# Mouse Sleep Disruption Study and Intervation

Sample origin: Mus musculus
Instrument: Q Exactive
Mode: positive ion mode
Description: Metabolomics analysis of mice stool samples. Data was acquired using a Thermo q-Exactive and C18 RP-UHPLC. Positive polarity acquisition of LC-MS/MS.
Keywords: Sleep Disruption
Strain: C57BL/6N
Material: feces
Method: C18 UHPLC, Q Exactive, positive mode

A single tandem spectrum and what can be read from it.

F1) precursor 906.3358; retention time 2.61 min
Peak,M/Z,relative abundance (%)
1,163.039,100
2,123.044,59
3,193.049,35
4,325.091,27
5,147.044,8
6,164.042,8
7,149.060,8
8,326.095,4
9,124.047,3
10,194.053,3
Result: Not annotated.
